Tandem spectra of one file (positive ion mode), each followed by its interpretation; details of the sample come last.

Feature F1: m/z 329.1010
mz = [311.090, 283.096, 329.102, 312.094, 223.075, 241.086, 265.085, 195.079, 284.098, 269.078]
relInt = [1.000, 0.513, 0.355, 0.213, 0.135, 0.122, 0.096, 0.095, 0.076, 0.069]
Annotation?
Level 3: related to the [M+H]+ ion of 4-Hydroxyphenyllactic acid, CC(O)(C(=O)O)c1ccc(O)cc1, with +C9H6O2 (+146.0368 Da). Likely C18H16O6, observed as [M+H]+. The scaffold is a hypothesis. Eluted at 2.7 min.
Peak assignments: 265.085 = C17H13O3+; 269.078 = C16H13O4+; 283.096 = C17H15O4+; 311.090 = C18H15O5+; 329.102 = C18H17O6+ precursor

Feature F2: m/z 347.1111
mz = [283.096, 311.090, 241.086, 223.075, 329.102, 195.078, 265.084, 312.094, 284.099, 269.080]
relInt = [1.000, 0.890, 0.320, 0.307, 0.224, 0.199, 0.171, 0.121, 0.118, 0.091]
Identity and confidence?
The ion is C18H19O7+. Eluted at 2.7 min.
Peak assignments: 195.078 = C14H11O+; 223.075 = C15H11O2+; 241.086 = C15H13O3+; 265.084 = C17H13O3+; 269.080 = C16H13O4+; 283.096 = C17H15O4+; 311.090 = C18H15O5+; 329.102 = C18H17O6+

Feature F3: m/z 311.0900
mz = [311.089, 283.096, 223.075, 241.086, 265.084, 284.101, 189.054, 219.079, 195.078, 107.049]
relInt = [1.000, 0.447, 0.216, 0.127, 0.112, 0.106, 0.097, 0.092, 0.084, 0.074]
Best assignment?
The ion is C18H15O5+. Eluted at 2.8 min.
Peak assignments: 107.049 = C7H7O+; 189.054 = C11H9O3+; 219.079 = C16H11O+; 223.075 = C15H11O2+; 241.086 = C15H13O3+; 265.084 = C17H13O3+; 283.096 = C17H15O4+; 311.089 = C18H15O5+ precursor

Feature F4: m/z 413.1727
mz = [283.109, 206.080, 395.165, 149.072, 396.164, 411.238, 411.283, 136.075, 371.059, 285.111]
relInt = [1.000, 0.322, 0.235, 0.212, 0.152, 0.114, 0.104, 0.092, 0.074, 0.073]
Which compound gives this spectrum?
Likely formula C19H28N2O6S ([M+H]+, ion C19H29N2O6S+). Eluted at 2.8 min.
Peak assignments: 136.075 = C8H10NO+; 149.072 = C5H13N2OS+; 206.080 = C11H12NO3+; 283.109 = C13H19N2O3S+
Chance of each structure for C19H28N2O6S [M+H]+: CC(C)(CO)C(O)C(=O)NCCC(=O)NCCSC(=O)Cc1ccc(O)cc1 (in silico): 0.19; not listed: 0.81

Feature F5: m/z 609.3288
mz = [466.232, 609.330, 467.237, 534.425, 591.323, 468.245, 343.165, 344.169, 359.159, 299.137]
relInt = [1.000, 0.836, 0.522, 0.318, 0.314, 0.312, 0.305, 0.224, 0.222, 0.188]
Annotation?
Likely formula C33H44N4O7 ([M+H]+, ion C33H45N4O7+). Likely class: Tetrapyrroles and derivatives. Eluted at 3.4 min.
Peak assignments: 299.137 = C17H19N2O3+; 344.169 = C16H26NO7+; 359.159 = C19H23N2O5+; 467.237 = C28H35O6+; 468.245 = C26H34N3O5+; 609.330 = C33H45N4O7+ precursor

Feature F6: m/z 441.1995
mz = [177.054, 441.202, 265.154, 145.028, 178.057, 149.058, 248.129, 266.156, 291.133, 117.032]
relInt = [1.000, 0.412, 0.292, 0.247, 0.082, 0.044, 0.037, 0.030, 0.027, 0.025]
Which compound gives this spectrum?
Diferuloyl putrescine, C24H28N2O6, [M+H]+, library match (level 2). SMILES COc1cc(C=CC(=O)NCCCCNC(=O)C=Cc2ccc(O)c(OC)c2)ccc1O A positional isomer or stereoisomer could give the same spectrum. Belongs to Benzenoids / Phenols. Eluted at 3.4 min.
Peak assignments: 117.032 = C8H5O+; 145.028 = C9H5O2+; 149.058 = C9H9O2+ (piece *C=Cc1ccc(O)c(OC)c1); 177.054 = C10H9O3+ feruloyl acylium; 265.154 = C14H21N2O3+ (piece *NCCCCNC(=O)C=Cc1ccc(O)c(OC)c1); 441.202 = C24H29N2O6+ precursor

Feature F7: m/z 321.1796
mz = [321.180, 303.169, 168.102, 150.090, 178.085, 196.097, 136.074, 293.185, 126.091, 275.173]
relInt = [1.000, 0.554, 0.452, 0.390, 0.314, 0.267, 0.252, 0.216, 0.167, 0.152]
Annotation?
The ion is C17H25N2O4+. Eluted at 3.5 min.
Peak assignments: 126.091 = C7H12NO+; 136.074 = C8H10NO+; 150.090 = C9H12NO+; 168.102 = C9H14NO2+; 178.085 = C10H12NO2+; 196.097 = C10H14NO3+; 275.173 = C16H23N2O2+; 293.185 = C16H25N2O3+; 303.169 = C17H23N2O3+; 321.180 = C17H25N2O4+ precursor

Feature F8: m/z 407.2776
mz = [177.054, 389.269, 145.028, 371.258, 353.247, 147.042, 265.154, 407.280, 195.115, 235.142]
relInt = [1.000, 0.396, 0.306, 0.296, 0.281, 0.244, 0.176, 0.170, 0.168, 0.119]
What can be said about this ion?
The ion is C24H39O5+. Eluted at 3.5 min.
Peak assignments: 145.028 = C9H5O2+; 177.054 = C10H9O3+; 195.115 = C15H15+; 353.247 = C24H33O2+; 371.258 = C24H35O3+; 407.280 = C24H39O5+ precursor

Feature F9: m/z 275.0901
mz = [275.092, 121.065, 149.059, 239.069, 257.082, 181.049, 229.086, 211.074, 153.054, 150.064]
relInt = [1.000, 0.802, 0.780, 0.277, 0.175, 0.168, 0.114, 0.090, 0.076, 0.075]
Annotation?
Likely formula C15H14O5 ([M+H]+, ion C15H15O5+). Likely class: Stilbenes. Eluted at 3.7 min.
Peak assignments: 121.065 = C8H9O+; 149.059 = C9H9O2+; 153.054 = C8H9O3+; 181.049 = C9H9O4+; 211.074 = C14H11O2+; 229.086 = C14H13O3+; 239.069 = C15H11O3+; 275.092 = C15H15O5+ precursor
Chance of each structure for C15H14O5 [M+H]+: 3'-Hydroxy-O-desmethylangolensin, CC(C(=O)c1ccc(O)c(O)c1O)c1ccc(O)cc1: 0.26; 5'-Hydroxy-O-desmethylangolensin, CC(C(=O)c1cc(O)c(O)cc1O)c1ccc(O)cc1: 0.18; 6'-Hydroxy-O-desmethylangolensin, CC(C(=O)c1c(O)cc(O)cc1O)c1ccc(O)cc1: 0.12; not listed: 0.44

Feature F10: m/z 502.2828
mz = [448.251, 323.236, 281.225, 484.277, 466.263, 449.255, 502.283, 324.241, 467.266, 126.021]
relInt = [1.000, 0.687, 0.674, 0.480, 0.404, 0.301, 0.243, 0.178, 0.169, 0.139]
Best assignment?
Level 3: C25H43NO7S | [M+H]+ | CC(CC(=O)NCCS(=O)(=O)O)C1CCC2C3C(O)CC4CC(O)CCC4(C)C3CC(O)C12C or isomer. Eluted at 3.7 min.
Peak assignments: 126.021 = C2H8NO3S+; 323.236 = C23H31O+; 448.251 = C25H38NO4S+; 502.283 = C25H44NO7S+ precursor

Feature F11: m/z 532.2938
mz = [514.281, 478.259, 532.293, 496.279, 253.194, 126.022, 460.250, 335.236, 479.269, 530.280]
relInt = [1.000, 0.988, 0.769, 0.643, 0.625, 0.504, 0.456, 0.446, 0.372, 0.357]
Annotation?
Likely formula C26H45NO8S ([M+H]+, ion C26H46NO8S+). Likely class: Steroids and steroid derivatives. Eluted at 3.8 min.
Peak assignments: 126.022 = C2H8NO3S+; 253.194 = C19H25+; 335.236 = C24H31O+; 460.250 = C26H38NO4S+; 478.259 = C26H40NO5S+; 479.269 = C26H41NO5S+•; 514.281 = C26H44NO7S+; 532.293 = C26H46NO8S+ precursor

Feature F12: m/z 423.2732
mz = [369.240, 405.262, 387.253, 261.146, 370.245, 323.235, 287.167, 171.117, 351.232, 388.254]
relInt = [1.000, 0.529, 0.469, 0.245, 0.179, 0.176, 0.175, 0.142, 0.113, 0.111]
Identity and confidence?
Likely formula C24H38O6 ([M+H]+, ion C24H39O6+). Likely class: Steroids and steroid derivatives. Eluted at 3.9 min.
Peak assignments: 171.117 = C13H15+; 261.146 = C16H21O3+; 323.235 = C23H31O+; 351.232 = C24H31O2+; 369.240 = C24H33O3+; 387.253 = C24H35O4+; 405.262 = C24H37O5+
Chance of each structure for C24H38O6 [M+H]+: CC(CCC(=O)O)C1CCC2C3C(O)CC4CC(O)CCC4(C)C3C(=O)C(O)C12C: 0.26; CC(CCC(=O)O)C1CCC2C3C(O)CC4CC(O)CCC4(C)C3CC(=O)OC12C: 0.05; not listed: 0.69

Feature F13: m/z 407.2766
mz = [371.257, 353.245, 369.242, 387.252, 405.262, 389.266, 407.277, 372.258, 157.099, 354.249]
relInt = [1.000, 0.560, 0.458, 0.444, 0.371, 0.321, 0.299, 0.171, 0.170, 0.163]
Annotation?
Ion formula probably C24H39O5+. Eluted at 3.9 min.
Peak assignments: 157.099 = C12H13+; 353.245 = C24H33O2+; 371.257 = C24H35O3+; 389.266 = C24H37O4+; 407.277 = C24H39O5+ precursor

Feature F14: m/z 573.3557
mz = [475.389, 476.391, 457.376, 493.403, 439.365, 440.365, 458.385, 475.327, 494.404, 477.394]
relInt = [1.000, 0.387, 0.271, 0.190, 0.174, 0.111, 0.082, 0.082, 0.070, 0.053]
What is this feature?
Likely formula C29H52N2O7S ([M+H]+, ion C29H53N2O7S+). Likely class: Steroids and steroid derivatives. Eluted at 3.9 min.
Peak assignments: 475.389 = C29H51N2O3+
Chance of each structure for C29H52N2O7S [M+H]+: CC(CCC(=O)NCCCCCN)C1CCC2C3C(O)CC4CC(OS(=O)(=O)O)CCC4(C)C3CC(O)C12C (in silico): 0.17; CC(CCC(=O)NCCCCCN)C1CCC2C3C(O)CC4CC(O)CCC4(C)C3CC(OS(=O)(=O)O)C12C (in silico): 0.03; not listed: 0.80

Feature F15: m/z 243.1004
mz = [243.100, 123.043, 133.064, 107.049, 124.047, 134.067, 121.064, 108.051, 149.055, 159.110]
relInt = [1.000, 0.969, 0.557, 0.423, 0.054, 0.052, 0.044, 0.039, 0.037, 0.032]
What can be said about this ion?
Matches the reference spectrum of Equol. Formula C15H14O3, ion [M+H]+, structure Oc1ccc(C2COc3cc(O)ccc3C2)cc1. Compound class: Phenylpropanoids and polyketides / Isoflavonoids. Eluted at 4.0 min.
Peak assignments: 107.049 = C7H7O+ hydroxybenzyl; 121.064 = C8H9O+; 123.043 = C7H7O2+; 133.064 = C9H9O+; 243.100 = C15H15O3+ precursor

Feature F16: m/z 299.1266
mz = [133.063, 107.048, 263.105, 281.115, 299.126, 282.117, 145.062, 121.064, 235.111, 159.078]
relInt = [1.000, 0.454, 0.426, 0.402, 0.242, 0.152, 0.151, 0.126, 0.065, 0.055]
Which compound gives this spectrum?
[M+H]+ of C18H18O4. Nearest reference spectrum Enterolactone, O=C1OCC(Cc2cccc(O)c2)C1Cc1cccc(O)c1; the fit is partial, so an isomer is as likely. (Furanoid lignans). Eluted at 4.2 min.
Peak assignments: 107.048 = C7H7O+; 121.064 = C8H9O+; 133.063 = C9H9O+; 235.111 = C17H15O+; 263.105 = C18H15O2+; 281.115 = C18H17O3+; 299.126 = C18H19O4+ precursor

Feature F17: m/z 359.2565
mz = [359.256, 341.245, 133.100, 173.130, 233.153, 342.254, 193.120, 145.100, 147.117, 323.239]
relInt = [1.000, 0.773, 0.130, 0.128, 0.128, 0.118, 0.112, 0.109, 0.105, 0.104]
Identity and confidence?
The ion is C23H35O3+. Eluted at 4.2 min.
Peak assignments: 133.100 = C10H13+; 145.100 = C11H13+; 193.120 = C12H17O2+; 233.153 = C15H21O2+; 341.245 = C23H33O2+; 342.254 = C23H34O2+•; 359.256 = C23H35O3+ precursor

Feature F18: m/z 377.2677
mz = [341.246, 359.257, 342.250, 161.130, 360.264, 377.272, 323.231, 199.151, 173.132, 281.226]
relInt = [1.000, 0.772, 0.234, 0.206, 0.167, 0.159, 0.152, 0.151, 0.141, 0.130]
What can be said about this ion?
Likely formula C23H36O4 ([M+H]+, ion C23H37O4+). Likely class: Steroids and steroid derivatives. Eluted at 4.2 min.
Peak assignments: 173.132 = C13H17+; 281.226 = C21H29+; 341.246 = C23H33O2+; 359.257 = C23H35O3+; 360.264 = C23H36O3+•

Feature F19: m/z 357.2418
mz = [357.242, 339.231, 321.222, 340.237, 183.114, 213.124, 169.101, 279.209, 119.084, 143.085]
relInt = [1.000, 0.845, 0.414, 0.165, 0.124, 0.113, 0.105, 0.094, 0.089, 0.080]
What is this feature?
The ion is C23H33O3+. Eluted at 4.3 min.
Peak assignments: 119.084 = C9H11+; 143.085 = C11H11+; 169.101 = C13H13+; 279.209 = C21H27+; 339.231 = C23H31O2+; 357.242 = C23H33O3+ precursor

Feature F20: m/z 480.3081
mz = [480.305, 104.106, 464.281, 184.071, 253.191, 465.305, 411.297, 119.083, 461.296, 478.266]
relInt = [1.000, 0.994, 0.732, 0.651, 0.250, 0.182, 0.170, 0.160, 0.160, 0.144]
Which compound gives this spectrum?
Fragments are those of a lysophosphatidylcholine. Mass fits LPC 15:1, C23H46NO7P, as [M+H]+. Eluted at 4.4 min.
Peak assignments: 104.106 = C5H14NO+; 184.071 = C5H15NO4P+; 253.191 = C12H30O3P+; 480.305 = C23H47NO7P+ precursor

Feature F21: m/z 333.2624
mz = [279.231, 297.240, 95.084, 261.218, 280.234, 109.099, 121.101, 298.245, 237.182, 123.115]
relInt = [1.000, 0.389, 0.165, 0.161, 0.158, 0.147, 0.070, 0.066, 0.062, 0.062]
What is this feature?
Likely formula C18H36O5 ([M+H]+, ion C18H37O5+). Likely class: Fatty Acyls. Eluted at 4.5 min.
Peak assignments: 95.084 = C7H11+; 109.099 = C8H13+; 121.101 = C9H13+; 123.115 = C9H15+; 237.182 = C15H25O2+; 261.218 = C18H29O+; 279.231 = C18H31O2+; 297.240 = C18H33O3+

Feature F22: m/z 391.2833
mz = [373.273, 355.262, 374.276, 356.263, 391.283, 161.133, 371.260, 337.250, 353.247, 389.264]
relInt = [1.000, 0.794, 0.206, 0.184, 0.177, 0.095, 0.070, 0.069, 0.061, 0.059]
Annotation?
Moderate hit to cholic acid, CC(CCC(=O)O)C1CCC2C3C(O)CC4CC(O)CCC4(C)C3CC(O)C12C; C24H40O5 as [M+H-H2O]+. The formula is firmer than the structure. Compound class: Steroids and steroid derivatives. Eluted at 4.5 min.
Peak assignments: 161.133 = C12H17+; 337.250 = C24H33O+; 355.262 = C24H35O2+; 373.273 = C24H37O3+; 391.283 = C24H39O4+ precursor

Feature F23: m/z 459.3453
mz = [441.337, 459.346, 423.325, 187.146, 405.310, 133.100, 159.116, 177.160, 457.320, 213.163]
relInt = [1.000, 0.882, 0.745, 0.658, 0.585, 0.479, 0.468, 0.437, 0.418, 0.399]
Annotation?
The ion is C29H47O4+. Eluted at 4.5 min.
Peak assignments: 133.100 = C10H13+; 159.116 = C12H15+; 187.146 = C14H19+; 213.163 = C16H21+; 423.325 = C29H43O2+; 441.337 = C29H45O3+; 459.346 = C29H47O4+ precursor

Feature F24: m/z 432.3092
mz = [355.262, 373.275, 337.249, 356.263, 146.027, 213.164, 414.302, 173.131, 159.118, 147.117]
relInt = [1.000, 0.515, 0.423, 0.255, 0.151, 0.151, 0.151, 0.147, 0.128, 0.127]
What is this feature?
The ion is C26H42NO4+. Eluted at 4.6 min.
Peak assignments: 147.117 = C11H15+; 173.131 = C13H17+; 213.164 = C16H21+; 337.249 = C24H33O+; 355.262 = C24H35O2+

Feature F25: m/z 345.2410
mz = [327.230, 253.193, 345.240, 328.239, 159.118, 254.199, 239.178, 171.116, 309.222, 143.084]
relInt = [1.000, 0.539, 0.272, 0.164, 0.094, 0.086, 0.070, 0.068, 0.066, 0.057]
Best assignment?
The ion is C22H33O3+. Likely class: Steroids and steroid derivatives. Eluted at 4.7 min.
Peak assignments: 143.084 = C11H11+; 171.116 = C13H15+; 239.178 = C18H23+; 253.193 = C19H25+; 327.230 = C22H31O2+; 328.239 = C22H32O2+•; 345.240 = C22H33O3+ precursor

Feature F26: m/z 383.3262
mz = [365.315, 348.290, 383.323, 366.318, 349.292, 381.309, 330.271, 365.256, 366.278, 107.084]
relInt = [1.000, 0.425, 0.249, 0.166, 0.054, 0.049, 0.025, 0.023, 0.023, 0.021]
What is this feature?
Likely formula C22H42N2O3 ([M+H]+, ion C22H43N2O3+). Eluted at 4.9 min.
Peak assignments: 348.290 = C22H38NO2+; 365.315 = C22H41N2O2+; 383.323 = C22H43N2O3+ precursor

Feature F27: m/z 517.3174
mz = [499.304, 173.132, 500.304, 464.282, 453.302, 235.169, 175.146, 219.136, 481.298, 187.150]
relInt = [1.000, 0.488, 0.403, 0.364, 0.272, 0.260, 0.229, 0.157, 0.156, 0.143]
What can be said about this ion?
Likely formula C30H44O7 ([M+H]+, ion C30H45O7+). Eluted at 5.0 min.
Peak assignments: 173.132 = C13H17+; 175.146 = C13H19+; 219.136 = C14H19O2+; 235.169 = C15H23O2+; 499.304 = C30H43O6+

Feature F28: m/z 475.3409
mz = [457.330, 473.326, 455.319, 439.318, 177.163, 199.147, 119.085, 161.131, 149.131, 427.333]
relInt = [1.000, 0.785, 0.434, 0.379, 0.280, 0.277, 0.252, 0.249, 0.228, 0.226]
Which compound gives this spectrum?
The ion is C29H47O5+. Eluted at 5.0 min.
Peak assignments: 119.085 = C9H11+; 149.131 = C11H17+; 161.131 = C12H17+; 177.163 = C13H21+; 199.147 = C15H19+; 439.318 = C29H43O3+; 457.330 = C29H45O4+

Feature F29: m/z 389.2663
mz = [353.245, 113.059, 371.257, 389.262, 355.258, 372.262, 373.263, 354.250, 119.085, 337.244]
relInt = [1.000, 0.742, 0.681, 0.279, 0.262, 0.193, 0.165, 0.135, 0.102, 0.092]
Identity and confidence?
The ion is C24H37O4+. Likely class: Steroids and steroid derivatives. Eluted at 5.1 min.
Peak assignments: 113.059 = C6H9O2+; 119.085 = C9H11+; 353.245 = C24H33O2+; 371.257 = C24H35O3+; 389.262 = C24H37O4+ precursor
Chance of each structure: 3beta-Hydroxy-11-oxo-5beta-chol-8-en-24-oic Acid, CC(CCC(=O)O)C1CCC2C3=C(C(=O)CC21C)C1(C)CCC(O)CC1CC3 as [M+H]+: 0.04; 3,12-Diketocholanic acid, CC(CCC(=O)O)C1CCC2C3CCC4CC(=O)CCC4(C)C3CC(=O)C12C as [M+H]+: 0.04; 3beta,7alpha,12alpha-Trihydroxychol-5-en-24-oic Acid, CC(CCC(=O)O)C1CCC2C3C(O)C=C4CC(O)CCC4(C)C3CC(O)C12C as [M+H-H2O]+: 0.03; not listed: 0.89

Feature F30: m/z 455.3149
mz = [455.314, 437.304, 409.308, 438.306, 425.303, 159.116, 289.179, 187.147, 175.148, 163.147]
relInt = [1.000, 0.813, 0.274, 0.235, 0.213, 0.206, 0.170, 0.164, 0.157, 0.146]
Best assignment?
The ion is C29H43O4+. Eluted at 5.2 min.
Peak assignments: 159.116 = C12H15+; 163.147 = C12H19+; 175.148 = C13H19+; 187.147 = C14H19+; 289.179 = C18H25O3+; 409.308 = C28H41O2+; 425.303 = C28H41O3+; 437.304 = C29H41O3+; 455.314 = C29H43O4+ precursor

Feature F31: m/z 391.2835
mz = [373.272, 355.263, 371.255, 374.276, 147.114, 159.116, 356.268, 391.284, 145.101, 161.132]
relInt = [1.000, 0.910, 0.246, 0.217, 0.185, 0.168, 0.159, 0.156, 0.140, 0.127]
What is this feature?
The ion is C24H39O4+. Likely class: Steroids and steroid derivatives. Eluted at 5.3 min.
Peak assignments: 145.101 = C11H13+; 159.116 = C12H15+; 161.132 = C12H17+; 355.263 = C24H35O2+; 373.272 = C24H37O3+; 391.284 = C24H39O4+ precursor

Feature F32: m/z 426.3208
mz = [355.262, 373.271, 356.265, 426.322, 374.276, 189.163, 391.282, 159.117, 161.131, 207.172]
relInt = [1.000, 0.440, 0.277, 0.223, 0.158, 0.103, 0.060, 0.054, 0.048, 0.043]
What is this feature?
[M+NH4]+ of C24H40O5: cholic acid, CC(CCC(=O)O)C1CCC2C3C(O)CC4CC(O)CCC4(C)C3CC(O)C12C, or an isomer much like it. Likely class: Steroids and steroid derivatives. Eluted at 5.4 min.
Peak assignments: 161.131 = C12H17+; 189.163 = C14H21+; 207.172 = C14H23O+; 355.262 = C24H35O2+; 373.271 = C24H37O3+; 391.282 = C24H39O4+; 426.322 = C24H44NO5+ precursor
Chance of each structure for C24H40O5 [M+NH4]+: cholic acid, CC(CCC(=O)O)C1CCC2C3C(O)CC4CC(O)CCC4(C)C3CC(O)C12C: 0.30; Muricholic acid, CC(CCC(=O)O)C1CCC2C3C(O)C(O)C4CC(O)CCC4(C)C3CCC12C: 0.10; CC(CCC(=O)O)C1C(O)CC2C3C(O)CC4CCCCC4(C)C3CC(O)C21C: 0.07; CC(CCC(=O)O)C1CC(O)C2C3CCC4CC(O)CCC4(C)C3C(O)CC12C: 0.05; 1,3,12-Trihydroxycholan-24-oic acid, CC(CCC(=O)O)C1CCC2C3CCC4CC(O)CC(O)C4(C)C3CC(O)C12C: 0.04; not listed: 0.44

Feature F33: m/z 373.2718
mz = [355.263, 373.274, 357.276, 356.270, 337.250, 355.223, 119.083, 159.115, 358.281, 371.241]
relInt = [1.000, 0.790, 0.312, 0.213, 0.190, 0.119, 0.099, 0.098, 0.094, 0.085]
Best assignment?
The ion is C24H37O3+. Likely class: Steroids and steroid derivatives. Eluted at 5.5 min.
Peak assignments: 337.250 = C24H33O+; 355.263 = C24H35O2+; 356.270 = C24H36O2+•; 373.274 = C24H37O3+ precursor

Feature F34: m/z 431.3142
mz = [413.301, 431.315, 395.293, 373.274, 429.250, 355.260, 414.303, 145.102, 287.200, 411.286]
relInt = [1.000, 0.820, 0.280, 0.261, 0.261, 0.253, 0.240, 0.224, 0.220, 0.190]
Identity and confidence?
The ion is C27H43O4+. Eluted at 5.7 min.
Peak assignments: 287.200 = C19H27O2+; 355.260 = C24H35O2+; 373.274 = C24H37O3+; 395.293 = C27H39O2+; 413.301 = C27H41O3+; 431.315 = C27H43O4+ precursor

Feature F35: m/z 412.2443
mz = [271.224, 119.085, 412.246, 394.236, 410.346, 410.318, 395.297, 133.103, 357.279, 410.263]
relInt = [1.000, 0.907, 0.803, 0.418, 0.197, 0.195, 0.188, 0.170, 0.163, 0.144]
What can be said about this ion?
Lipid: LPE 13:0 (C18H38NO7P, [M+H]+). Branching and the place of the chain on the backbone are not determined. Eluted at 5.8 min.
Peak assignments: 119.085 = C9H11+; 271.224 = C16H31O3+; 412.246 = C18H39NO7P+ precursor

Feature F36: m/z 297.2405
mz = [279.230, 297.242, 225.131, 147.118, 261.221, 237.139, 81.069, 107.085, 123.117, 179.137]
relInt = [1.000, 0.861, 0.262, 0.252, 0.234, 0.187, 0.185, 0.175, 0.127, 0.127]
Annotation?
The ion is C18H33O3+. Eluted at 5.8 min.
Peak assignments: 81.069 = C6H9+; 107.085 = C8H11+; 123.117 = C9H15+; 261.221 = C18H29O+; 279.230 = C18H31O2+; 297.242 = C18H33O3+ precursor

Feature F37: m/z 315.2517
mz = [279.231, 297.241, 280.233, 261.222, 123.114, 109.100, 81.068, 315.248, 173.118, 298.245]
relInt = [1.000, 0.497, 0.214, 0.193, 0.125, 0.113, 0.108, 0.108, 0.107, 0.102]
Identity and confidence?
The ion is C18H35O4+. Another ion of the same compound would help confirm this. Eluted at 5.8 min.
Peak assignments: 109.100 = C8H13+; 279.231 = C18H31O2+; 297.241 = C18H33O3+; 315.248 = C18H35O4+ precursor

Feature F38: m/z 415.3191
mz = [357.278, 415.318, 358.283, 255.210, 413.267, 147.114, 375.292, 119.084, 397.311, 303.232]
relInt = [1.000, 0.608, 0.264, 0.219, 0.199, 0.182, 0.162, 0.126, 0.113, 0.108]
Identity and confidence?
The ion is C27H43O3+. Likely class: Steroids and steroid derivatives. Eluted at 5.9 min.
Peak assignments: 119.084 = C9H11+; 255.210 = C19H27+; 357.278 = C24H37O2+; 415.318 = C27H43O3+ precursor

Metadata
Organism: Mus musculus
Mass spectrometer: Bruker impact HD (Q-TOF)
Preparation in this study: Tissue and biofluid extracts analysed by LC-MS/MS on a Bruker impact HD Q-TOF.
Treatment: poly(I:C) (maternal immune stimulation)
Material: feces
Time: embryonic day 17.5
Dataset: Maternal and fetal metabolites during MIA (mouse) E17.5
Tags: Microbiome, pregnancy, fetomaternal
